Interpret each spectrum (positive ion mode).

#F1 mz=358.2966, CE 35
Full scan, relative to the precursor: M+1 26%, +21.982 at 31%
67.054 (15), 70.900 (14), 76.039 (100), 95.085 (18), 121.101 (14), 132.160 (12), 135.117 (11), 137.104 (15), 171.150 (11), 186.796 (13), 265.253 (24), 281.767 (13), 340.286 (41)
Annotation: Composition C20H40NO4+; not identified further. Likely class: Carboxylic acids and derivatives. Confidence 0.98. Eluted at 2.0 min.
Peaks: 67.054 C5H7+ | 76.039 C2H6NO2+ | 95.085 C7H11+ | 121.101 C9H13+ | 135.117 C10H15+ | 265.253 C18H33O+ loss of C2H7NO3 | 340.286 C20H38NO3+ loss of H2O

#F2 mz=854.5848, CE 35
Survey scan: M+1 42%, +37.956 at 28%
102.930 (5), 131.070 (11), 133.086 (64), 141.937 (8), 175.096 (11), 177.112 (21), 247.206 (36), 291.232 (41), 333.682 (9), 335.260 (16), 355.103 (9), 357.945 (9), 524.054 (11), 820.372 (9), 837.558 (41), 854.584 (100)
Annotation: Composition C43H84NO15+; not identified further. Likely class: Phenol ethers. Confidence 0.91. Eluted at 2.0 min.
Peaks: 131.070 C6H11O3+ | 175.096 C8H15O4+ | 177.112 C8H17O4+ | 247.206 C17H27O+ | 291.232 C19H31O2+ | 335.260 C24H33N+• | 355.103 C16H19O9+ | 837.558 C43H81O15+ loss of NH3 | 854.584 precursor

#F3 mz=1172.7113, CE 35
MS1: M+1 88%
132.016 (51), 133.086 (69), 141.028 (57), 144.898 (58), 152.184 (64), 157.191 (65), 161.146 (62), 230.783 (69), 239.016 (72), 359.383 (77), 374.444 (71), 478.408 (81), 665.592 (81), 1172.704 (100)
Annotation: Unknown. Eluted at 2.1 min.

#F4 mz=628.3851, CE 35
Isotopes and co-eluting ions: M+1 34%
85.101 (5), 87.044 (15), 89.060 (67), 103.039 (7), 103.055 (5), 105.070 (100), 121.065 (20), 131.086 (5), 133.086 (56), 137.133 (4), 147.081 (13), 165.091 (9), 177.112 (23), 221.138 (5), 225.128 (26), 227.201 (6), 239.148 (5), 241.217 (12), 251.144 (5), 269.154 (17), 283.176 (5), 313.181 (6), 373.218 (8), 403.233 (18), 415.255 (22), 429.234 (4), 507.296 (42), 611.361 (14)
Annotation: Tentative composition C36H54NO8+. Confidence 0.78. Eluted at 2.1 min.
Peaks: 85.101 C6H13+ | 87.044 C4H7O2+ | 103.039 C4H7O3+ | 103.055 C8H7+ | 105.070 C8H9+ | 121.065 C8H9O+ | 131.086 C10H11+ | 147.081 C10H11O+ | 165.091 C10H13O2+ | 225.128 C16H17O+ | 227.201 C14H27O2+ | 239.148 C10H23O6+ | 241.217 C15H29O2+ | 251.144 C18H19O+ | 269.154 C18H21O2+ | 283.176 C12H27O7+ | 313.181 C20H25O3+ | 403.233 C20H35O8+ | 415.255 C21H37NO7+• | 507.296 C28H43O8+

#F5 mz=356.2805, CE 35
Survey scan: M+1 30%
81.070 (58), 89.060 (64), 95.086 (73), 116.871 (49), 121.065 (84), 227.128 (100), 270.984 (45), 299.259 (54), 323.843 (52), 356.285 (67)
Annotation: Unknown. Eluted at 2.1 min.

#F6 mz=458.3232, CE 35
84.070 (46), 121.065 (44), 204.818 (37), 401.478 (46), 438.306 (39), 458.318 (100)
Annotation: Unknown. Eluted at 2.1 min.

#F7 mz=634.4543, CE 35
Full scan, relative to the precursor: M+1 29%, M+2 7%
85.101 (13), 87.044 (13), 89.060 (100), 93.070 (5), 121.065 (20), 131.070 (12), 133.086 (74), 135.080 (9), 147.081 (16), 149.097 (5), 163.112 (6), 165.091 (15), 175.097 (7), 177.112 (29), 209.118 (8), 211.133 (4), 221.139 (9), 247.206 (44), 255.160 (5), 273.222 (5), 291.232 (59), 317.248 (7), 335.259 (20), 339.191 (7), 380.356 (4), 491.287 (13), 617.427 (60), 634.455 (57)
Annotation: C33H60O10, [M+NH4]+: Nonoxynol-9 or an isomer (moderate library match). CCCCCCCCCc1ccc(OCCOCCOCCOCCOCCOCCOCCOCCOCCO)cc1. Belongs to Benzenoids > Phenol ethers. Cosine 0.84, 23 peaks. Eluted at 2.2 min.
Peaks: 85.101 C6H13+ | 87.044 C4H7O2+ | 89.060 C4H9O2+ | 93.070 C7H9+ | 121.065 C8H9O+ | 131.070 C6H11O3+ | 135.080 C9H11O+ | 147.081 C10H11O+ | 149.097 C10H13O+ | 163.112 C11H15O+ | 165.091 C10H13O2+ | 175.097 C8H15O4+ | 177.112 C8H17O4+ | 209.118 C12H17O3+ | 211.133 C12H19O3+ | 221.139 C10H21O5+ | 247.206 C17H27O+ | 273.222 C19H29O+ | 291.232 C19H31O2+ | 335.259 C21H35O3+ | 491.287 C24H43O10+ | 617.427 C33H61O10+ loss of NH3 | 634.455 precursor

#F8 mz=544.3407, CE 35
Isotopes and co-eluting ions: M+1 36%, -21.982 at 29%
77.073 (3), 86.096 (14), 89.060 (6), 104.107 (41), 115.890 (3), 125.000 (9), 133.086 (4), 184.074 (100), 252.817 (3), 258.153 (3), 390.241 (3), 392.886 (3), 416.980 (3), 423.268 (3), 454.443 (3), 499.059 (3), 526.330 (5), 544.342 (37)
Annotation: Lipid: LPC 20:4 (C28H50NO7P, [M+H]+). Eluted at 2.2 min.
Peaks: 86.096 C5H12N+ | 104.107 C5H14NO+ | 125.000 C2H6O4P+ | 184.074 C5H15NO4P+ | 526.330 C28H49NO6P+ loss of H2O | 544.342 precursor

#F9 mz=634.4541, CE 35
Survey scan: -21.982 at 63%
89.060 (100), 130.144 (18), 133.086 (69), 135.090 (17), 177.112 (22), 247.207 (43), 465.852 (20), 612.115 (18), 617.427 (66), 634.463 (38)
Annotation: Nonoxynol-9, CCCCCCCCCc1ccc(OCCOCCOCCOCCOCCOCCOCCOCCOCCO)cc1; C33H60O10, [M+NH4]+. No standard was run. Likely class: Phenol ethers. Confidence 0.96. Eluted at 2.3 min.
Possible structures for C33H60O10 [M+NH4]+ (probability): 0.96 Nonoxynol-9, CCCCCCCCCc1ccc(OCCOCCOCCOCCOCCOCCOCCOCCOCCO)cc1 | 0.04 other
Peaks: 89.060 C4H9O2+ (piece *CCOCCO) | 177.112 C8H17O4+ (piece *CCOCCOCCOCCO) | 247.207 C17H27O+ (piece *CCOc1ccc(CCCCCCCCC)cc1) | 617.427 C33H61O10+ loss of NH3

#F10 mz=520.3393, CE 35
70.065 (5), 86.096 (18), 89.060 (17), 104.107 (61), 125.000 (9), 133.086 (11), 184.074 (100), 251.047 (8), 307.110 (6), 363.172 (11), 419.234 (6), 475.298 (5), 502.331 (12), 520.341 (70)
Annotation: lysophosphatidylcholine; LPC 18:2; C26H50NO7P; [M+H]+. Double-bond position and branching are not determined. Eluted at 2.3 min.
Peaks: 70.065 C4H8N+ | 86.096 C5H12N+ | 104.107 C5H14NO+ | 125.000 C2H6O4P+ | 184.074 C5H15NO4P+ | 251.047 C12H12O4P+ | 502.331 C26H49NO6P+ loss of H2O | 520.341 precursor

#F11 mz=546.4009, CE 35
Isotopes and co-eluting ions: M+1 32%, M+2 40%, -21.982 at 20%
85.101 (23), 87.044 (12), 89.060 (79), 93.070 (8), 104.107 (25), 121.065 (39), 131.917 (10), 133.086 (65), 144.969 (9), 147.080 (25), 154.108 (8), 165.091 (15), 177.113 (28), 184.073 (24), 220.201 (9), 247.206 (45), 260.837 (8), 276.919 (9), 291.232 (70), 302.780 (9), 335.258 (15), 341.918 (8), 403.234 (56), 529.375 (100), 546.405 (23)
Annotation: Composition C29H56NO8+; not identified further. Likely class: Benzene and substituted derivatives. Confidence 1.00. Eluted at 2.3 min.
Peaks: 85.101 C6H13+ | 87.044 C4H7O2+ | 93.070 C7H9+ | 121.065 C8H9O+ | 147.080 C10H11O+ | 165.091 C10H13O2+ | 184.073 C9H12O4+• | 247.206 C17H27O+ | 291.232 C19H31O2+ | 403.234 C20H35O8+ | 529.375 C29H53O8+ loss of NH3 | 546.405 precursor

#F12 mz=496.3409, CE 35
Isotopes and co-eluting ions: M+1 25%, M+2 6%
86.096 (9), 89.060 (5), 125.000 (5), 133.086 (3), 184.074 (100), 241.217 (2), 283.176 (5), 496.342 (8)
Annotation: Composition C24H51NO7P+; not identified further. Likely class: Glycerophospholipids. Confidence 1.00. Eluted at 2.3 min.
Peaks: 86.096 C5H12N+ | 125.000 C2H6O4P+ | 184.074 C5H15NO4P+ | 496.342 precursor

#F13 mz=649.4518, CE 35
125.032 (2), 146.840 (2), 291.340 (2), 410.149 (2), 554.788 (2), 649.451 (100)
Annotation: No annotation. Eluted at 2.3 min.

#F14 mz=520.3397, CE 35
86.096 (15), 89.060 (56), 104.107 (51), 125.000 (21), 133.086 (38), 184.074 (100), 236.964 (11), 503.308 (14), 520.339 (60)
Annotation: LPC 18:2, C26H50NO7P, [M+H]+; lysophosphatidylcholine by its class-specific fragments. The chain is known only by its carbons and double bonds. Eluted at 2.3 min.
Peaks: 86.096 C5H12N+ | 104.107 C5H14NO+ | 125.000 C2H6O4P+ | 184.074 C5H15NO4P+ | 520.339 precursor

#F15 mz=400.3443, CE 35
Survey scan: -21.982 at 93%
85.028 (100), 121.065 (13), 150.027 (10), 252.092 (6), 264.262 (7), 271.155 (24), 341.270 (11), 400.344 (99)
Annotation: Composition C23H46NO4+; not identified further. Likely class: Fatty Acyls. Confidence 1.00. Eluted at 2.3 min.
Peaks: 85.028 C4H5O2+ | 121.065 C8H9O+ | 400.344 precursor

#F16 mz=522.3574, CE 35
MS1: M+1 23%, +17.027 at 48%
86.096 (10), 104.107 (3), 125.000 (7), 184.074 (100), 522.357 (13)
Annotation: Lipid: LPC 18:1 (C26H52NO7P, [M+H]+). Eluted at 2.3 min.
Peaks: 86.096 C5H12N+ | 125.000 C2H6O4P+ | 184.074 C5H15NO4P+ | 522.357 precursor

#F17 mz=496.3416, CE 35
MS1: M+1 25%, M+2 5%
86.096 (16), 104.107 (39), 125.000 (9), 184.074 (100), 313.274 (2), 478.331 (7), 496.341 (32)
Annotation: lysophosphatidylcholine; LPC 16:0; C24H50NO7P; [M+H]+. The spectrum gives chain length, not branching or attachment site. Eluted at 2.3 min.
Peaks: 86.096 C5H12N+ | 104.107 C5H14NO+ | 125.000 C2H6O4P+ | 184.074 C5H15NO4P+ | 478.331 C24H49NO6P+ loss of H2O | 496.341 precursor

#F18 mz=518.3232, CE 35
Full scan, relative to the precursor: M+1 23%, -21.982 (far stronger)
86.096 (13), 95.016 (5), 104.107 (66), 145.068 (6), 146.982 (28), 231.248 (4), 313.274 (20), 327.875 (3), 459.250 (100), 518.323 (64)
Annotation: C24H50NO7P, seen as [M+Na]+: LPC 16:0. The spectrum gives chain length, not branching or attachment site. (lysophosphatidylcholine). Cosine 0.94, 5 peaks. Eluted at 2.4 min.
Peaks: 86.096 C5H12N+ | 104.107 C5H14NO+ | 146.982 C2H5NaO4P+ | 313.274 C19H37O3+ | 459.250 C21H41NaO7P+ loss of C3H9N | 518.323 precursor

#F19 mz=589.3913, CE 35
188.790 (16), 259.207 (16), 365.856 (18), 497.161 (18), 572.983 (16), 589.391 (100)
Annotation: No confident match or formula. Eluted at 2.4 min.

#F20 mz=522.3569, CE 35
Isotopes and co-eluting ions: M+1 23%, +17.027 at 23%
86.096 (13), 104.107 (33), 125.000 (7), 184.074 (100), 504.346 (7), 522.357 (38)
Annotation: lysophosphatidylcholine; LPC 18:1; C26H52NO7P; [M+H]+. Eluted at 2.4 min.
Peaks: 86.096 C5H12N+ | 104.107 C5H14NO+ | 125.000 C2H6O4P+ | 184.074 C5H15NO4P+ | 504.346 C26H51NO6P+ loss of H2O | 522.357 precursor

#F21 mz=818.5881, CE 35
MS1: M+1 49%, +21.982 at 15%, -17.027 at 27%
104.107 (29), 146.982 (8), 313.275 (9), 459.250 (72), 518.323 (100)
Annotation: Unknown. Eluted at 2.4 min.

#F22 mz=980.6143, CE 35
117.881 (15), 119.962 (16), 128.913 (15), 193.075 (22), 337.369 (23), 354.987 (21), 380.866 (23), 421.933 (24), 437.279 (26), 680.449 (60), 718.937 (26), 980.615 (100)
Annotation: Unassigned. Eluted at 2.4 min.

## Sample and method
Organism: Homo sapiens
Acquired on: Obitrap ID-X Tribrid
Time: 2-10 days (fresh, pre-placement)
Material: tibial bone
Decomposition stage: Fresh
Clinical group: deceased body donor
Method: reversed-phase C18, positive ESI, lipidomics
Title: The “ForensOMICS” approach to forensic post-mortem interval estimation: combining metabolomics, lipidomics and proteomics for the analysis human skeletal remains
